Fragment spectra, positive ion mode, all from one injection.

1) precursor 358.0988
m/z 85.0284; 10% <C4H5O2+> / 87.0256; 8% <C4H7S+> / 97.0288; 12% <C5H5O2+> / 101.0224; 4% <C4H5O3+> / 103.0581; 4% <C5H11S+> / 127.0386; 37% <C6H7O3+> / 128.0524; 7% <C6H10NS+> / 130.0321; 4% / 132.0470; 100% <C5H10NOS+> / 133.0500; 4% / 134.0450; 7% <C4H8NO4+> / 145.0489; 13% <C6H9O4+> / 169.0602; 4% / 196.0452; 11% <C6H14NO2S2+>
What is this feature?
C12H24NO7S2+; most likely C12H23NO7S2 as [M+H]+. No structure assigned. Eluted at 0.3 min.
Candidates for C12H23NO7S2 [M+H]+, with the chance of each: CS(=O)CCCCC(=NO)SC1OC(CO)C(O)C(O)C1O 30%; something else 70%

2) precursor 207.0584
m/z 103.0522; 9% / 115.0550; 14% / 117.0566; 16% <C8H7N+•> / 118.0653; 86% <C8H8N+ (loss of C2H3NOS)> / 119.0661; 10% / 130.0643; 100% <C9H8N+ (loss of CH3NOS)> / 132.0793; 18% / 142.0658; 14% / 143.0719; 61% <C10H9N+•> / 144.0788; 25% / 146.0596; 49% <C9H8NO+ (loss of CH3NS)> / 159.0921; 9% <C10H11N2+ (loss of OS)> / 170.0607; 17% / 173.0288; 19% <C10H7NS+•>
What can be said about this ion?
C10H11N2OS+; most likely C10H10N2OS as [M+H]+. No structure assigned. Eluted at 1.5 min.

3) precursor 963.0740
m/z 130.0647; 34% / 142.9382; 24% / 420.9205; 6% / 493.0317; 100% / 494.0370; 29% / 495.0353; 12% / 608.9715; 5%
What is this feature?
No annotation. Eluted at 1.6 min.

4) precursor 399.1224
m/z 85.0297; 2% / 130.0659; 3% / 132.0438; 2% / 145.0518; 3% / 147.0668; 14% <C9H9NO+•> / 160.0750; 100% <C10H10NO+> / 161.0775; 15% / 186.0785; 9% / 203.0401; 4% / 204.0466; 13% <C11H10NOS+> / 205.0488; 2% / 237.0681; 9% <C11H13N2O2S+>
Identity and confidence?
C17H23N2O7S+; most likely C17H22N2O7S as [M+H]+. No structure assigned. Eluted at 3.2 min.
Candidates for C17H22N2O7S [M+H]+, with the chance of each: COc1cccc2[nH]cc(CC(=NO)SC3OC(CO)C(O)C(O)C3O)c12 49%; something else 51%

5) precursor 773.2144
m/z 287.0551; 100% <C15H11O6+> / 288.0585; 17% / 289.0612; 3% / 449.1079; 53% <C21H21O11+> / 450.1111; 12% / 451.1137; 3% / 611.1599; 16% <C27H31O16+> / 612.1653; 4%
Annotation?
Composition C33H41O21+; not identified further. Eluted at 3.2 min.

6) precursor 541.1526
m/z 109.0638; 5% <C7H9O+> / 259.0811; 5% <C11H15O7+> / 347.0962; 100% <C14H19O10+> / 348.0967; 20% / 379.1018; 9% <C18H19O9+> / 541.1514; 98% <C22H30NaO14+ (precursor)>
Annotation?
C22H30NaO14+; most likely C22H30O14 as [M+Na]+. No structure assigned. Eluted at 3.2 min.

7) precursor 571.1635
m/z 203.0504; 3% / 207.0652; 3% / 259.0778; 7% <C9H16NaO7+> / 305.0852; 3% / 347.0951; 100% / 348.0983; 15% / 349.0969; 3% / 409.1126; 2% / 571.1627; 72% <C23H32NaO15+ (precursor)>
What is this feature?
C23H32NaO15+; most likely C23H32O15 as [M+Na]+. No structure assigned. Eluted at 3.3 min.
Candidates for C23H32O15 [M+Na]+, with the chance of each: COc1cc(C=CC(=O)OC2OC(COC3OC(CO)C(O)C(O)C3O)C(O)C(O)C2O)cc(OC)c1O (in silico) 13%; COc1cc(OC2OC(COC3OC(CO)C(O)C(O)C3O)C(O)C(O)C2O)c2c(c1C)OC(OC)C2=O 6%; COc1cc(C=CC(=O)O)cc(OC)c1OC1OC(COC2OC(CO)C(O)C(O)C2O)C(O)C(O)C1O (in silico) 4%; something else 77%

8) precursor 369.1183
m/z 91.0545; 5% <C7H7+> / 119.0482; 22% <C8H7O+> / 147.0431; 30% <C9H7O2+> / 175.0382; 100% <C10H7O3+> / 176.0426; 11% / 207.0652; 93% <C11H11O4+> / 208.0700; 5%
Identity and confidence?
Composition C17H21O9+; not identified further. Eluted at 3.3 min.

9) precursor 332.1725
m/z 116.0479; 2% / 116.0723; 3% / 133.0964; 3% / 144.0435; 100% <C9H6NO+> / 144.1126; 5% <C6H14N3O+> / 145.0475; 12% / 158.0920; 6% <C6H12N3O2+> / 172.1075; 10% <C7H14N3O2+> / 189.1329; 15% / 258.1227; 3% / 259.1060; 5% <C14H15N2O3+ (loss of C2H7N3)> / 332.1726; 8% <C16H22N5O3+ (precursor)>
What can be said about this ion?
C16H22N5O3+; most likely C16H21N5O3 as [M+H]+. No structure assigned. Eluted at 3.4 min.
Candidates for C16H21N5O3 [M+H]+, with the chance of each: CN(CCCC(NC(=O)c1c[nH]c2ccccc12)C(=O)O)C(=N)N (in silico) 7%; CN=C(N)NCCCC(NC(=O)c1c[nH]c2ccccc12)C(=O)O (in silico) 3%; something else 90%

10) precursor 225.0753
m/z 91.0539; 54% <C7H7+ benzyl/tropylium> / 118.0410; 25% <C8H6O+•> / 119.0492; 86% <C8H7O+> / 121.0276; 13% <C7H5O2+> / 132.0194; 20% / 146.0365; 13% <C9H6O2+•> / 147.0433; 100% <C9H7O2+ coumaroyl acylium> / 149.0230; 50% <C8H5O3+ (loss of C3H8O2)> / 164.0465; 34% <C9H8O3+•> / 175.0381; 70% <C10H7O3+ (loss of CH6O2)> / 177.0172; 14% <C9H5O4+ (loss of C2H8O)> / 179.0694; 19% <C10H11O3+ (loss of CH2O2)> / 192.0412; 67% <C10H8O4+•> / 207.0639; 28% <C11H11O4+ (loss of H2O)>
Annotation?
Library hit: Sinapic acid; C11H12O5; [M+H]+; COc1cc(C=CC(=O)O)cc(OC)c1O. Eluted at 3.4 min.

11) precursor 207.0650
m/z 89.0377; 17% <C7H5+> / 91.0536; 86% <C7H7+> / 107.0482; 16% <C7H7O+> / 117.0338; 17% <C8H5O+ (loss of C3H6O3)> / 118.0414; 29% <C8H6O+•> / 119.0486; 95% <C8H7O+ (loss of C3H4O3)> / 121.0273; 24% <C7H5O2+ (loss of C4H6O2)> / 132.0200; 41% / 135.0435; 20% <C8H7O2+ (loss of C3H4O2)> / 147.0436; 79% <C9H7O2+ (loss of C2H4O2)> / 149.0228; 100% <C8H5O3+ (loss of C3H6O)> / 164.0460; 30% <C9H8O3+•> / 179.0683; 21% / 192.0409; 28% <C10H8O4+•>
Annotation?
Composition C11H11O4+; not identified further. Possibly an in-source product of scan 10. Eluted at 3.4 min.

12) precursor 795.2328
m/z 175.0393; 4% / 185.0407; 16% <C6H10NaO5+> / 207.0637; 3% / 247.0579; 19% / 409.1106; 100% / 410.1125; 18% / 622.0295; 4%
Identity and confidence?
Composition C34H44NaO20+; not identified further. Eluted at 3.4 min.

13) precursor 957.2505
m/z 162.0342; 2% / 287.0515; 10% <C13H12NaO6+> / 288.0580; 3% / 347.0952; 39% / 348.1022; 4% / 349.0899; 2% <C17H17O8+> / 399.1201; 3% / 633.1437; 41% / 634.1467; 11% / 635.1434; 2% / 649.1079; 2% / 707.2496; 4% / 803.5310; 2% / 957.2499; 100% <C39H50NaO26+ (precursor)>
What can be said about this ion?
C39H50NaO26+; most likely C39H50O26 as [M+Na]+. No structure assigned. Class: Flavonoids. Eluted at 3.5 min.
Candidates for C39H50O26 [M+Na]+, with the chance of each: O=c1c(OC2OC(CO)C(O)C(O)C2OC2OC(CO)C(O)C(O)C2O)c(-c2ccc(O)cc2)oc2cc(OC3OC(COC4OC(CO)C(O)C(O)C4O)C(O)C(O)C3O)cc(O)c12 (in silico) 4%; O=c1c(OC2OC(CO)C(O)C(O)C2OC2OC(CO)C(O)C(O)C2O)c(-c2ccc(O)cc2)oc2cc(OC3OC(CO)C(O)C(O)C3OC3OC(CO)C(O)C(O)C3O)cc(O)c12 3%; O=c1c(OC2OC(COC3OC(CO)C(O)C(O)C3O)C(O)C(O)C2O)c(-c2ccc(O)cc2)oc2cc(OC3OC(CO)C(O)C(O)C3OC3OC(CO)C(O)C(O)C3O)cc(O)c12 (in silico) 3%; something else 90%

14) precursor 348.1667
m/z 70.0659; 3% / 86.0715; 7% <C3H8N3+> / 87.0790; 20% / 112.0857; 5% <C5H10N3+> / 143.0366; 11% <C9H5NO+•> / 144.0437; 7% <C9H6NO+> / 159.0311; 48% <C9H5NO2+•> / 160.0340; 4% / 174.0546; 100% <C10H8NO2+> / 175.0576; 10% / 177.0428; 11% / 201.0975; 11% <C7H13N4O3+> / 317.1469; 3% / 348.1652; 6% <C16H22N5O4+ (precursor)>
What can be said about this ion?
C16H22N5O4+; most likely C16H21N5O4 as [M+H]+. No structure assigned. Eluted at 3.9 min.

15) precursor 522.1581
m/z 113.0193; 3% / 185.0407; 3% / 201.0365; 2% / 202.0450; 3% / 246.0715; 2% / 289.0916; 6% <C12H17O8+> / 345.0800; 100% <C14H17O10+> / 346.0803; 8% / 361.0737; 12% / 362.0817; 47% <C15H17NNaO8+> / 363.0836; 8% / 492.1520; 8% / 493.1472; 4% / 522.1594; 2% <C22H29NNaO12+ (precursor)>
What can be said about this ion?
C22H29NNaO12+; most likely C22H29NO12 as [M+Na]+. No structure assigned. Eluted at 4.0 min.
Candidates for C22H29NO12 [M+Na]+, with the chance of each: COn1cc(CC2(O)C(=O)OC(C(CO)OC3OC(CO)C(O)C(O)C3O)C2O)c2ccccc21 44%; COn1cc(CC2(O)C(=O)OC(C(O)COC3OC(CO)C(O)C(O)C3O)C2O)c2ccccc21 (in silico) 4%; something else 52%

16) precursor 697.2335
m/z 137.0589; 8% <C8H9O2+> / 145.0278; 9% <C9H5O2+> / 147.0445; 4% / 175.0369; 4% / 177.0541; 100% <C10H9O3+> / 178.0566; 10% / 179.0697; 8% <C10H11O3+> / 193.0482; 5% <C10H9O4+> / 201.0522; 10% / 261.0775; 4% / 321.0960; 6% <C16H17O7+> / 325.1064; 13% <C19H17O5+> / 337.1068; 6% <C20H17O5+> / 355.1167; 13% <C20H19O6+>
What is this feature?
Composition C32H41O17+; not identified further. Eluted at 4.3 min.

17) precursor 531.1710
m/z 85.0281; 2% / 119.0486; 3% / 127.0384; 3% / 147.0438; 6% <C9H7O2+> / 175.0385; 33% <C10H7O3+> / 176.0417; 3% / 207.0648; 100% <C11H11O4+> / 208.0681; 13% / 225.0755; 3%
What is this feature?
Composition C23H31O14+; not identified further. Eluted at 4.3 min.

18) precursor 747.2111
m/z 177.0541; 45% <C10H9O3+> / 178.0580; 5% / 195.0642; 5% <C10H11O4+> / 199.0365; 3% / 321.0963; 4% / 329.0839; 6% / 339.1090; 5% / 347.0948; 2% / 455.0863; 3% / 523.1421; 100% / 524.1454; 25% / 525.1478; 5% / 539.1074; 3% / 747.2096; 12% <C33H40NaO18+ (precursor)>
Best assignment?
C33H40NaO18+; most likely C33H40O18 as [M+Na]+. No structure assigned. Class: Cinnamic acids and derivatives. Eluted at 4.4 min.
Candidates for C33H40O18 [M+Na]+, with the chance of each: 2-Feruloyl-1-sinapoylgentiobiose, COc1cc(C=CC(=O)OC2C(OC(=O)C=Cc3cc(OC)c(O)c(OC)c3)OC(COC3OC(CO)C(O)C(O)C3O)C(O)C2O)ccc1O 14%; something else 86%

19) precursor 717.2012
m/z 177.0543; 37% <C10H9O3+> / 178.0579; 4% / 195.0657; 4% / 199.0363; 3% / 245.0628; 2% / 321.0977; 3% / 329.0830; 4% <C12H18NaO9+> / 339.1071; 4% <C16H19O8+> / 523.1420; 100% / 524.1456; 23% / 525.1476; 6% / 717.1990; 9% <C32H38NaO17+ (precursor)>
Best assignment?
[M+Na]+ of C32H38O17: 1,2-Diferuloylgentiobiose, COc1cc(C=CC(=O)OC2OC(COC3OC(CO)C(O)C(O)C3O)C(O)C(O)C2OC(=O)C=Cc2ccc(O)c(OC)c2)ccc1O, or an isomer much like it. Eluted at 4.4 min.

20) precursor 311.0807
m/z 92.0491; 21% <C6H6N+> / 108.0440; 38% <C6H6NO+> / 127.0500; 5% <C5H7N2O2+> / 141.0526; 4% / 154.0604; 10% <C6H8N3O2+> / 155.0681; 6% / 156.0108; 38% <C6H6NO2S+> / 156.0761; 100% <C6H10N3O2+> / 157.0790; 7% / 173.0582; 9% / 218.0224; 9% <C6H8N3O4S+ (loss of C6H7N)> / 230.0791; 5% / 245.1027; 12% <C12H13N4O2+ (loss of H2O2S)> / 311.0806; 17% <C12H15N4O4S+ (precursor)>
Best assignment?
Composition C12H15N4O4S+; not identified further. Eluted at 4.5 min.

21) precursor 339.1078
m/z 117.0333; 14% <C8H5O+> / 118.0373; 3% / 127.0381; 3% / 145.0283; 65% <C9H5O2+> / 146.0304; 4% / 147.0446; 2% / 149.0594; 12% <C9H9O2+> / 175.0371; 2% / 177.0541; 100% <C10H9O3+> / 178.0581; 10%
Which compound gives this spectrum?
Composition C16H19O8+; not identified further. Eluted at 4.6 min.

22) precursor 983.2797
m/z 175.0387; 4% / 207.0652; 54% <C11H11O4+> / 208.0692; 7% / 351.1074; 9% <C17H19O8+> / 369.1181; 16% <C17H21O9+> / 370.1209; 5% / 535.1437; 4% / 537.1555; 4% / 631.1346; 3% / 759.2104; 100% / 760.2145; 36% / 761.2145; 12% / 775.1771; 3% / 983.2810; 20% <C45H52NaO23+ (precursor)>
Identity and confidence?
C45H52NaO23+; most likely C45H52O23 as [M+Na]+. No structure assigned. Eluted at 4.6 min.
Candidates for C45H52O23 [M+Na]+, with the chance of each: COc1cc(C=CC(=O)OC2OC(COC3OC(CO)C(O)C(O)C3OC(=O)C=Cc3cc(OC)c(O)c(OC)c3)C(O)C(O)C2OC(=O)C=Cc2cc(OC)c(O)c(OC)c2)cc(OC)c1O 45%; something else 55%

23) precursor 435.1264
m/z 185.0445; 5% <C8H9O5+> / 186.0619; 6% / 187.0710; 7% / 227.0530; 18% <C10H11O6+> / 271.0431; 11% <C11H11O8+> / 349.1248; 31% <C16H22NaO7+ (loss of C3H2O3)> / 350.1308; 7% / 373.1229; 3% / 391.1348; 96% <C18H24NaO8+ (loss of CO2)> / 392.1369; 28% / 435.1263; 100% <C19H24NaO10+ (precursor)>
What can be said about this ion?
C19H24NaO10+; most likely C19H24O10 as [M+Na]+. No structure assigned. Eluted at 4.6 min.
Candidates for C19H24O10 [M+Na]+, with the chance of each: C=CCc1ccc(OC2OC(COC(=O)CC(=O)O)C(O)C(O)C2O)c(OC)c1 45%; something else 55%

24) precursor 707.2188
m/z 127.0384; 4% / 145.0274; 3% / 175.0385; 11% <C10H7O3+> / 177.0542; 34% <C10H9O3+> / 178.0576; 4% / 207.0648; 100% <C11H11O4+> / 208.0684; 12% / 225.0750; 3% / 321.0951; 3% / 339.1077; 4% / 351.1055; 9% <C17H19O8+> / 352.1108; 2% / 369.1179; 12% <C17H21O9+> / 370.1206; 3%
What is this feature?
Composition C33H39O17+; not identified further. Eluted at 4.6 min.
Candidates for C33H40O18 [M+H-H2O]+, with the chance of each: 2-Feruloyl-1-sinapoylgentiobiose, COc1cc(C=CC(=O)OC2C(OC(=O)C=Cc3cc(OC)c(O)c(OC)c3)OC(COC3OC(CO)C(O)C(O)C3O)C(O)C2O)ccc1O 6%; Arillanin A, COc1cc(C=CC(=O)OC2C(O)C(CO)OC2(CO)OC2OC(COC(=O)C=Cc3cc(OC)c(O)c(OC)c3)C(O)C(O)C2O)ccc1O 4%; COc1cc(C=CC(=O)OC2C(O)C(CO)OC(OC3(CO)OC(COC(=O)C=Cc4cc(OC)c(O)c(OC)c4)C(O)C3O)C2O)ccc1O 3%; something else 87%

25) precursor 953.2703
m/z 177.0544; 11% <C10H9O3+> / 207.0652; 39% <C11H11O4+> / 208.0682; 6% / 339.1081; 3% / 351.1072; 5% <C17H19O8+> / 369.1180; 12% <C17H21O9+> / 370.1232; 4% / 535.1425; 5% / 729.2015; 100% / 730.2039; 39% / 731.2061; 11% / 759.2120; 16% <C36H39O18+> / 760.2160; 6% / 953.2685; 24% <C44H50NaO22+ (precursor)>
What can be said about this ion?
C44H50NaO22+; most likely C44H50O22 as [M+Na]+. No structure assigned. Eluted at 4.7 min.
Candidates for C44H50O22 [M+Na]+, with the chance of each: 2-Feruloyl-1,2'-disinapoylgentiobiose, COc1cc(C=CC(=O)OC2C(OC(=O)C=Cc3cc(OC)c(O)c(OC)c3)OC(COC3OC(CO)C(O)C(O)C3OC(=O)C=Cc3cc(OC)c(O)c(OC)c3)C(O)C2O)ccc1O 21%; COc1cc(C=CC(=O)OC2C(OC(=O)C=Cc3cc(OC)c(O)c(OC)c3)OC(COC3OC(COC(=O)C=Cc4cc(OC)c(O)c(OC)c4)C(O)C(O)C3O)C(O)C2O)ccc1O (in silico) 5%; COc1cc(C=CC(=O)OC2C(OCC3OC(OC(=O)C=Cc4cc(OC)c(O)c(OC)c4)C(OC(=O)C=Cc4cc(OC)c(O)c(OC)c4)C(O)C3O)OC(CO)C(O)C2O)ccc1O (in silico) 4%; something else 70%

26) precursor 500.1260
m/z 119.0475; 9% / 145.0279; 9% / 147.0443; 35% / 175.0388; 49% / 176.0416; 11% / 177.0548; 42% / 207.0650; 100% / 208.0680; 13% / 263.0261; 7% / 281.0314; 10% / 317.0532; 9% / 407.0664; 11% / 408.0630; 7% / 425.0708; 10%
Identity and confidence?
No annotation. Eluted at 4.7 min.

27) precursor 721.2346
m/z 127.0388; 7% <C6H7O3+> / 175.0384; 8% <C10H7O3+> / 191.0697; 36% <C11H11O3+> / 192.0726; 5% / 207.0645; 100% <C11H11O4+> / 208.0685; 12% / 351.1088; 11% / 353.1222; 3% / 369.1173; 14% <C17H21O9+>
Identity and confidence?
Composition C34H41O17+; not identified further. Eluted at 5.0 min.

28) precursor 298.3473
m/z 95.0838; 1% / 125.0222; 1% / 156.1724; 2% / 158.1904; 13% <C10H24N+> / 159.1913; 1% / 184.2045; 2% <C12H26N+> / 186.2213; 14% <C12H28N+> / 187.2262; 1% / 298.3468; 100% <C20H44N+ (precursor)>
Best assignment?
Composition C20H44N+; not identified further. Eluted at 7.4 min.

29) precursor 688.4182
m/z 95.0868; 3% / 121.1002; 4% <C9H13+> / 135.1151; 3% / 149.1331; 10% / 167.1417; 8% <C11H19O+> / 184.0724; 8% <C5H15NO4P+> / 213.1475; 9% <C12H21O3+> / 231.1594; 11% / 256.1896; 4% <C14H26NO3+> / 269.1754; 10% / 287.1841; 4% <C15H27O5+> / 547.3979; 100% <C33H55O6+> / 548.4016; 32% / 549.4024; 7%
Which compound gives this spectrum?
Composition C35H63NO10P+; not identified further. Class: Glycerophospholipids. Eluted at 7.6 min.

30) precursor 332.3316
m/z 91.0325; 4% / 91.0537; 100% <C7H7+> / 92.0600; 7% / 240.2683; 88% <C16H34N+ (loss of C7H8)> / 241.2695; 8% / 332.3298; 95% <C23H42N+ (precursor)>
What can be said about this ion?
[M]+ of C23H42N: Benzyl-dimethyl-tetradecylammonium, CCCCCCCCCCCCCC[N+](C)(C)Cc1ccccc1, or an isomer much like it. Eluted at 7.7 min.
Candidates for C23H42N [M]+, with the chance of each: Benzyl-dimethyl-tetradecylammonium, CCCCCCCCCCCCCC[N+](C)(C)Cc1ccccc1 97%; something else 3%

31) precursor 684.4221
m/z 120.9664; 24% / 149.1302; 11% / 164.0070; 59% <C2H8NNaO4P+> / 184.0727; 40% / 185.0746; 10% / 361.1377; 12% <C14H27NaO7P+> / 521.4203; 16% <C32H57O5+> / 541.3873; 19% / 542.3965; 7% <C30H57NO5P+> / 543.4034; 100% / 544.4081; 42% / 641.3828; 43% / 642.3786; 10% / 684.4162; 59% <C34H64NNaO9P+ (precursor)>
Identity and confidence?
Composition C34H64NNaO9P+; not identified further. Eluted at 7.8 min.

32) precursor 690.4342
m/z 149.1297; 5% / 159.1172; 3% / 167.1448; 9% / 168.1426; 3% / 184.0742; 27% <C12H10NO+> / 195.1351; 4% / 213.1478; 14% <C12H21O3+> / 231.1617; 16% <C15H21NO+•> / 263.2314; 3% / 269.1732; 8% <C15H25O4+> / 270.1777; 4% / 549.4144; 100% <C33H57O6+> / 550.4191; 35% / 551.4175; 11%
Identity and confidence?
Composition C35H65NO10P+; not identified further. Class: Glycerophospholipids. Eluted at 7.9 min.

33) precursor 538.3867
m/z 86.0963; 5% <C5H12N+> / 104.1065; 40% <C5H14NO+> / 184.0731; 100% <C5H15NO4P+> / 221.1148; 5% / 355.3227; 4% / 356.3215; 6% / 379.2841; 4% / 520.3885; 6% / 538.3841; 23% <C27H57NO7P+ (precursor)>
What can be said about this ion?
Lipid: LPC 19:0 (C27H56NO7P, [M+H]+). Eluted at 7.9 min.

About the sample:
Source given for the study: food metagenome
Mass spectrometer: maXis
Preparation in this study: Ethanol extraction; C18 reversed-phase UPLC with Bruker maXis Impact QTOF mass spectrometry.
Material: food
Extract: ethanol
Method: C18 RP-UPLC, Bruker maXis Impact QTOF
Study: ONR - Human Diet - QTOF
Accession: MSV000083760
